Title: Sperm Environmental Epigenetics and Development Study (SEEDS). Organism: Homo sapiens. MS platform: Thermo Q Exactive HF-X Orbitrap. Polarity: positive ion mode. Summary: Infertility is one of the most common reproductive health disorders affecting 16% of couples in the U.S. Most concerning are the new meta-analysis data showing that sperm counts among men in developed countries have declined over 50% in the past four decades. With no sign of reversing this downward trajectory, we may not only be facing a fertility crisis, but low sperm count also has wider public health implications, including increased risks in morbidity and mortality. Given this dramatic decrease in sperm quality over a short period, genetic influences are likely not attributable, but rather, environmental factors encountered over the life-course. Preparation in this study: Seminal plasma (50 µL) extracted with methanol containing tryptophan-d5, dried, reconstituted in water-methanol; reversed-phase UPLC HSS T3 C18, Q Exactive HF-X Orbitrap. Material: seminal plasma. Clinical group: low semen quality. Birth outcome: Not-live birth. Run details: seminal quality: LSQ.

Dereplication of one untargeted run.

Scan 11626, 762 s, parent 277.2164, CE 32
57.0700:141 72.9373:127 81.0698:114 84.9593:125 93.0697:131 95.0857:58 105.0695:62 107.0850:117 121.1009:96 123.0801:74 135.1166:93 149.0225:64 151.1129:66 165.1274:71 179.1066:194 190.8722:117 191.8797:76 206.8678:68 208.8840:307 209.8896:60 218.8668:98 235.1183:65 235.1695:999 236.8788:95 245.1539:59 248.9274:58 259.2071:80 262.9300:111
Ion formula C18H29O2+; adduct and structure open. Estimated probability 0.99.
Structure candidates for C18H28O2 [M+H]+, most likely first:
  19-Nor-5-androstenediol, CC12CCC3C4CCC(O)CC4=CCC3C1CCC2O: 0.10
  Bolandiol, CC12CCC3C4CCC(O)C=C4CCC3C1CCC2O: 0.07
  something else: 0.83
Fragment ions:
  235.1695 = C15H23O2+
  179.1066 = C11H15O2+
  165.1274 = C11H17O+
  135.1166 = C10H15+
  123.0801 = C8H11O+
  121.1009 = C9H13+
  107.0850 = C8H11+
  105.0695 = C8H9+
  95.0857 = C7H11+
  93.0697 = C7H9+
  81.0698 = C6H9+
  57.0700 = C4H9+

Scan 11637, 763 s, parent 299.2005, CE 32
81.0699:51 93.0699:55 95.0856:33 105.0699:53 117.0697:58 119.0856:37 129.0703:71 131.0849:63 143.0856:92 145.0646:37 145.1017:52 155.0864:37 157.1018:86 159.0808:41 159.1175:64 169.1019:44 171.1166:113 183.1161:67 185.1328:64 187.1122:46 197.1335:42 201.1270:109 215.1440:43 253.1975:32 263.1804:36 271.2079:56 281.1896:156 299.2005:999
Ion formula C20H27O2+; adduct and structure open. Estimated probability 1.00.
Fragment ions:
  299.2005 = C20H27O2+ (precursor)
  281.1896 = C20H25O+
  263.1804 = C20H23+
  215.1440 = C15H19O+
  201.1270 = C14H17O+
  197.1335 = C15H17+
  187.1122 = C13H15O+
  185.1328 = C14H17+
  183.1161 = C14H15+
  171.1166 = C13H15+
  169.1019 = C13H13+
  159.1175 = C12H15+
  159.0808 = C11H11O+
  157.1018 = C12H13+
  155.0864 = C12H11+
  145.1017 = C11H13+
  145.0646 = C10H9O+
  143.0856 = C11H11+
  131.0849 = C10H11+
  129.0703 = C10H9+
  119.0856 = C9H11+
  117.0697 = C9H9+
  105.0699 = C8H9+
  95.0856 = C7H11+
  93.0699 = C7H9+
  81.0699 = C6H9+

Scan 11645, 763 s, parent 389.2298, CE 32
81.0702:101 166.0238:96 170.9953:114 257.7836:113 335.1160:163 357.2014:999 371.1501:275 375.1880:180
Unassigned.

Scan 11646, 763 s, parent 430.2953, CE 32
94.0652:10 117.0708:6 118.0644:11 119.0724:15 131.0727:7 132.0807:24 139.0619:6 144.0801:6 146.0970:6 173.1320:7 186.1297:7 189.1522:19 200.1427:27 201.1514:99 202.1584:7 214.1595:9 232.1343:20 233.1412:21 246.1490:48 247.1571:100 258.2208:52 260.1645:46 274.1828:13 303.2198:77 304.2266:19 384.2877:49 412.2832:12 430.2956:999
Ion formula C26H40NO4+; adduct and structure open. Estimated probability 0.95.
Fragment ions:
  430.2956 = C26H40NO4+ (precursor)
  304.2266 = C19H30NO2+
  303.2198 = C19H29NO2+•
  260.1645 = C16H22NO2+
  247.1571 = C15H21NO2+•
  246.1490 = C15H20NO2+
  233.1412 = C14H19NO2+•
  232.1343 = C14H18NO2+
  214.1595 = C15H20N+
  202.1584 = C14H20N+
  201.1514 = C14H19N+•
  200.1427 = C14H18N+
  189.1522 = C13H19N+•
  173.1320 = C13H17+
  146.0970 = C10H12N+
  144.0801 = C10H10N+
  132.0807 = C9H10N+
  119.0724 = C8H9N+•
  118.0644 = C8H8N+
  117.0708 = C9H9+
  94.0652 = C6H8N+

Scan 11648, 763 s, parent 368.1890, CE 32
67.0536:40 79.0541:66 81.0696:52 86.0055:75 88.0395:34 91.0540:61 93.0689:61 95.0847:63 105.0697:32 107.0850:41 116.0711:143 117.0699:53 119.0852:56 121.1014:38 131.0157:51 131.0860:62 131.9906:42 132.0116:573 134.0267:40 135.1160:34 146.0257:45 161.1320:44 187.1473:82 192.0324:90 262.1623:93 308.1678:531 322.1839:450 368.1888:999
Likely formula C19H29NO4S ([M+H]+, ion C19H30NO4S+). Estimated probability 0.90.
Fragment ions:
  368.1888 = C19H30NO4S+ (precursor)
  322.1839 = C18H28NO2S+
  308.1678 = C17H26NO2S+
  262.1623 = C16H24NS+
  192.0324 = C6H10NO4S+
  161.1320 = C12H17+
  135.1160 = C10H15+
  134.0267 = C4H8NO2S+
  132.0116 = C4H6NO2S+
  131.0860 = C10H11+
  131.0157 = C5H7O2S+
  121.1014 = C9H13+
  119.0852 = C9H11+
  117.0699 = C9H9+
  116.0711 = C5H10NO2+
  107.0850 = C8H11+
  105.0697 = C8H9+
  95.0847 = C7H11+
  91.0540 = C7H7+
  88.0395 = C3H6NO2+
  86.0055 = C3H4NS+
  81.0696 = C6H9+
  79.0541 = C6H7+
  67.0536 = C5H7+

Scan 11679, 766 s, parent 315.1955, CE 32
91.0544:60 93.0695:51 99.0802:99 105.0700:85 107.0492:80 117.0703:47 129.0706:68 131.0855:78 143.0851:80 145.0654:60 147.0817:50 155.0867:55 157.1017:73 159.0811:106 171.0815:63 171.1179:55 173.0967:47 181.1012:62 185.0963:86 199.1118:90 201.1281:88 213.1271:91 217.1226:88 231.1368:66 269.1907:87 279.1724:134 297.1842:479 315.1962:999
Ion formula C20H27O3+; adduct and structure open. Possibly formed in the source. Estimated probability 1.00.
Fragment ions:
  315.1962 = C20H27O3+ (precursor)
  297.1842 = C20H25O2+
  269.1907 = C19H25O+
  217.1226 = C14H17O2+
  213.1271 = C15H17O+
  201.1281 = C14H17O+
  199.1118 = C14H15O+
  185.0963 = C13H13O+
  181.1012 = C14H13+
  173.0967 = C12H13O+
  171.1179 = C13H15+
  171.0815 = C12H11O+
  159.0811 = C11H11O+
  157.1017 = C12H13+
  145.0654 = C10H9O+
  143.0851 = C11H11+
  131.0855 = C10H11+
  129.0706 = C10H9+
  117.0703 = C9H9+
  107.0492 = C7H7O+
  105.0700 = C8H9+
  99.0802 = C6H11O+
  93.0695 = C7H9+
  91.0544 = C7H7+

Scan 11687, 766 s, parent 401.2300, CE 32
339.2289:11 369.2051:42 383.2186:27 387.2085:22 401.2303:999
Likely formula C22H34O5 ([M+Na]+, ion C22H34NaO5+). Estimated probability 0.97.
Fragment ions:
  401.2303 = C22H34NaO5+ (precursor)
  383.2186 = C22H32NaO4+
  369.2051 = C21H30NaO4+
  339.2289 = C21H32NaO2+

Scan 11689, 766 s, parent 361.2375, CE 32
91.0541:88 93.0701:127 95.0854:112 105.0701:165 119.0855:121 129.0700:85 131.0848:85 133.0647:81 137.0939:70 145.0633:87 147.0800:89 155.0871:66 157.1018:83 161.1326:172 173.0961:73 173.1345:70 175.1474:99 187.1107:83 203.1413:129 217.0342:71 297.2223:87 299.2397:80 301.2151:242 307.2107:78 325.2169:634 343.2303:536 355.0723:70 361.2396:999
Ion formula C22H33O4+; adduct and structure open. Estimated probability 1.00.
Fragment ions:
  361.2396 = C22H33O4+ (precursor)
  325.2169 = C22H29O2+
  297.2223 = C21H29O+
  175.1474 = C13H19+
  173.0961 = C12H13O+
  161.1326 = C12H17+
  157.1018 = C12H13+
  147.0800 = C10H11O+
  133.0647 = C9H9O+
  131.0848 = C10H11+
  129.0700 = C10H9+
  119.0855 = C9H11+
  105.0701 = C8H9+
  95.0854 = C7H11+
  93.0701 = C7H9+
  91.0541 = C7H7+

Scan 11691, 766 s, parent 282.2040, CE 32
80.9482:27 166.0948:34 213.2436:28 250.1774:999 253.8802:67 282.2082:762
Unassigned.

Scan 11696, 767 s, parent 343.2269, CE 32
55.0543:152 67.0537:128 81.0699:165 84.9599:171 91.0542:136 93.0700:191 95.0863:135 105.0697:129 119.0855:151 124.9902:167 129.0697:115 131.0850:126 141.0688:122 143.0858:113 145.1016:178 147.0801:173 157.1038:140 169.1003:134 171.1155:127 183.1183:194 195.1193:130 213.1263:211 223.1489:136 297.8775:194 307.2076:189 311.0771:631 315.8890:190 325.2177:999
Ion formula C22H31O3+; adduct and structure open. Estimated probability 1.00.
Structure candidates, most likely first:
  Iloprost, CC#CCC(C)C(O)C=CC1C(O)CC2CC(=CCCCC(=O)O)CC21 as [M+H-H2O]+: 0.10
  CC12CCC3C(CC(=O)C45CC4CCC35C)C1CCC21CCC(=O)O1 as [M+H]+: 0.04
  CC12CCC3C(CC(O)C45CC4CCC35C)C1CCC21C=CC(=O)O1 as [M+H]+: 0.03
  something else: 0.83
Fragment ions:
  325.2177 = C22H29O2+
  223.1489 = C17H19+
  169.1003 = C13H13+
  147.0801 = C10H11O+
  145.1016 = C11H13+
  143.0858 = C11H11+
  131.0850 = C10H11+
  129.0697 = C10H9+
  119.0855 = C9H11+
  105.0697 = C8H9+
  95.0863 = C7H11+
  93.0700 = C7H9+
  91.0542 = C7H7+
  81.0699 = C6H9+
  67.0537 = C5H7+
  55.0543 = C4H7+

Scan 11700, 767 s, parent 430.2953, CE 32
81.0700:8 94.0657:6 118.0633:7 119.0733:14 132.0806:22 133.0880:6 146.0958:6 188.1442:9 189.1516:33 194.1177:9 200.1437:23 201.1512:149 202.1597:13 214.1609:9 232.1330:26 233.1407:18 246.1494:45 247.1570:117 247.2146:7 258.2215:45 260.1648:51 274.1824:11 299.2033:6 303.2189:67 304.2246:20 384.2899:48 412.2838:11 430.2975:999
Ion formula C26H40NO4+; adduct and structure open. Estimated probability 0.95.
Fragment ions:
  430.2975 = C26H40NO4+ (precursor)
  412.2838 = C26H38NO3+
  384.2899 = C25H38NO2+
  303.2189 = C19H29NO2+•
  260.1648 = C16H22NO2+
  258.2215 = C18H28N+
  247.1570 = C15H21NO2+•
  246.1494 = C15H20NO2+
  233.1407 = C14H19NO2+•
  232.1330 = C14H18NO2+
  202.1597 = C14H20N+
  201.1512 = C14H19N+•
  200.1437 = C14H18N+
  194.1177 = C11H16NO2+
  189.1516 = C13H19N+•
  188.1442 = C13H18N+
  146.0958 = C10H12N+
  132.0806 = C9H10N+
  94.0657 = C6H8N+
  81.0700 = C6H9+

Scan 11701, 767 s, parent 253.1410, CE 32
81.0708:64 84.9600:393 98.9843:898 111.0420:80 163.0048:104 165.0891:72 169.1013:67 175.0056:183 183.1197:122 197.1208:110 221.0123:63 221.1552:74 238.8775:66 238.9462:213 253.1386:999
Not annotated.

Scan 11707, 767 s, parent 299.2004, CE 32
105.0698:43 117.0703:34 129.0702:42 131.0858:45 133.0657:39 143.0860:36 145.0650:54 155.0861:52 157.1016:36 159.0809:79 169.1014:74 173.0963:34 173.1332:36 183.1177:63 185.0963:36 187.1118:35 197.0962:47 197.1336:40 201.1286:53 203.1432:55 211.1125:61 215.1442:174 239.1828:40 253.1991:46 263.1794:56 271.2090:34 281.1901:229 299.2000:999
Ion formula C20H27O2+; adduct and structure open. Possibly formed in the source. Estimated probability 1.00.
Fragment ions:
  299.2000 = C20H27O2+ (precursor)
  281.1901 = C20H25O+
  263.1794 = C20H23+
  215.1442 = C15H19O+
  211.1125 = C15H15O+
  203.1432 = C14H19O+
  197.1336 = C15H17+
  197.0962 = C14H13O+
  187.1118 = C13H15O+
  185.0963 = C13H13O+
  183.1177 = C14H15+
  173.1332 = C13H17+
  173.0963 = C12H13O+
  169.1014 = C13H13+
  159.0809 = C11H11O+
  157.1016 = C12H13+
  155.0861 = C12H11+
  145.0650 = C10H9O+
  143.0860 = C11H11+
  133.0657 = C9H9O+
  131.0858 = C10H11+
  129.0702 = C10H9+
  117.0703 = C9H9+
  105.0698 = C8H9+

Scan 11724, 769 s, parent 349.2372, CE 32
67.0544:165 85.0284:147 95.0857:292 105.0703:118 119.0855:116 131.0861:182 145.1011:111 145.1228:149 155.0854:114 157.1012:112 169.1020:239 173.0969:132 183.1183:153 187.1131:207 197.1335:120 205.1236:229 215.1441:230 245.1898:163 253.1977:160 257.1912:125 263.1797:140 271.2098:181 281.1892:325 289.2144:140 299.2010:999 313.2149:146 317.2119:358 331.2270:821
Ion formula C21H33O4+; adduct and structure open. Estimated probability 1.00.
Fragment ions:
  331.2270 = C21H31O3+
  317.2119 = C20H29O3+
  299.2010 = C20H27O2+
  281.1892 = C20H25O+
  263.1797 = C20H23+
  245.1898 = C17H25O+
  215.1441 = C15H19O+
  173.0969 = C12H13O+
  169.1020 = C13H13+
  157.1012 = C12H13+
  155.0854 = C12H11+
  145.1228 = C8H17O2+
  145.1011 = C11H13+
  131.0861 = C10H11+
  119.0855 = C9H11+
  105.0703 = C8H9+
  95.0857 = C7H11+
  85.0284 = C4H5O2+
  67.0544 = C5H7+

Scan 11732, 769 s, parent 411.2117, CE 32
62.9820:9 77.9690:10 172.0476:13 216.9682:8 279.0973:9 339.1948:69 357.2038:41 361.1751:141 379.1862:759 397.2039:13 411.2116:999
Unassigned.

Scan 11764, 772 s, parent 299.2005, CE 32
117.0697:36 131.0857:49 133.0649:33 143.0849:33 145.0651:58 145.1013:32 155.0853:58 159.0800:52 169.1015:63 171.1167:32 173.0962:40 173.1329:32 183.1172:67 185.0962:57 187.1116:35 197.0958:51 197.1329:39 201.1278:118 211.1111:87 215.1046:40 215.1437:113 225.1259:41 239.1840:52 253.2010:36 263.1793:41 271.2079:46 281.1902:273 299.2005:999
Ion formula C20H27O2+; adduct and structure open. Possibly formed in the source. Estimated probability 1.00.
Fragment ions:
  299.2005 = C20H27O2+ (precursor)
  281.1902 = C20H25O+
  263.1793 = C20H23+
  215.1437 = C15H19O+
  211.1111 = C15H15O+
  201.1278 = C14H17O+
  197.1329 = C15H17+
  197.0958 = C14H13O+
  187.1116 = C13H15O+
  185.0962 = C13H13O+
  183.1172 = C14H15+
  173.1329 = C13H17+
  173.0962 = C12H13O+
  171.1167 = C13H15+
  169.1015 = C13H13+
  159.0800 = C11H11O+
  155.0853 = C12H11+
  145.1013 = C11H13+
  145.0651 = C10H9O+
  143.0849 = C11H11+
  133.0649 = C9H9O+
  131.0857 = C10H11+
  117.0697 = C9H9+

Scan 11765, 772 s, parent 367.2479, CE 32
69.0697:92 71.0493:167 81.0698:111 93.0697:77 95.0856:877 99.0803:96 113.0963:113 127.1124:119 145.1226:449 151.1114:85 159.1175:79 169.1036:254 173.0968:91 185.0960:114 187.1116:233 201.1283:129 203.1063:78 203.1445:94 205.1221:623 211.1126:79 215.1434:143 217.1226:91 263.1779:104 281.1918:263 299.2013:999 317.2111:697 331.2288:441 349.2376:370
Ion formula C21H35O5+; adduct and structure open. Estimated probability 1.00.
Fragment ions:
  349.2376 = C21H33O4+
  317.2111 = C20H29O3+
  299.2013 = C20H27O2+
  205.1221 = C13H17O2+
  201.1283 = C14H17O+
  187.1116 = C13H15O+
  185.0960 = C13H13O+
  173.0968 = C12H13O+
  159.1175 = C12H15+
  151.1114 = C10H15O+
  145.1226 = C8H17O2+
  127.1124 = C8H15O+
  113.0963 = C7H13O+
  99.0803 = C6H11O+
  95.0856 = C7H11+
  93.0697 = C7H9+
  81.0698 = C6H9+
  71.0493 = C4H7O+
  69.0697 = C5H9+

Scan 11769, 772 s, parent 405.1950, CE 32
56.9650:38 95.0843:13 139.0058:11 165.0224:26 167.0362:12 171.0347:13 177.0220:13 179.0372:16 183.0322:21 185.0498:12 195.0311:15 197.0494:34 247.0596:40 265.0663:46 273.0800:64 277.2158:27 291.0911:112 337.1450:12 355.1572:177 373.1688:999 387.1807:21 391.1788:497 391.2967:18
Not annotated.

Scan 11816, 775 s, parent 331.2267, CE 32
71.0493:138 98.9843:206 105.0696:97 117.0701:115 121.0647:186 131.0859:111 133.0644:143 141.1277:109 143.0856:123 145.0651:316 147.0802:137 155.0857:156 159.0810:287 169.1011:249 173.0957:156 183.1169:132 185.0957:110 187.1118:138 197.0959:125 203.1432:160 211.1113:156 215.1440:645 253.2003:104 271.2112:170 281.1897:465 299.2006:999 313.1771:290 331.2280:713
Ion formula C21H31O3+; adduct and structure open. Estimated probability 1.00.
Fragment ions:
  331.2280 = C21H31O3+ (precursor)
  299.2006 = C20H27O2+
  281.1897 = C20H25O+
  215.1440 = C15H19O+
  203.1432 = C14H19O+
  187.1118 = C13H15O+
  185.0957 = C13H13O+
  183.1169 = C14H15+
  173.0957 = C12H13O+
  169.1011 = C13H13+
  159.0810 = C11H11O+
  155.0857 = C12H11+
  147.0802 = C10H11O+
  145.0651 = C10H9O+
  143.0856 = C11H11+
  141.1277 = C9H17O+
  133.0644 = C9H9O+
  131.0859 = C10H11+
  121.0647 = C8H9O+
  117.0701 = C9H9+
  105.0696 = C8H9+
  71.0493 = C4H7O+

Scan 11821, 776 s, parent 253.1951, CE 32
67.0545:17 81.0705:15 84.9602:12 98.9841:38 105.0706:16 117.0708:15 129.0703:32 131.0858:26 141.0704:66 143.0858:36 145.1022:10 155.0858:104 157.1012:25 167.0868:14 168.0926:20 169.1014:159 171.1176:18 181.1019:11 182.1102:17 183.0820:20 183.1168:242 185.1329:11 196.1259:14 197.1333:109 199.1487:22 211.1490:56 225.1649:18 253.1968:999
No annotation.
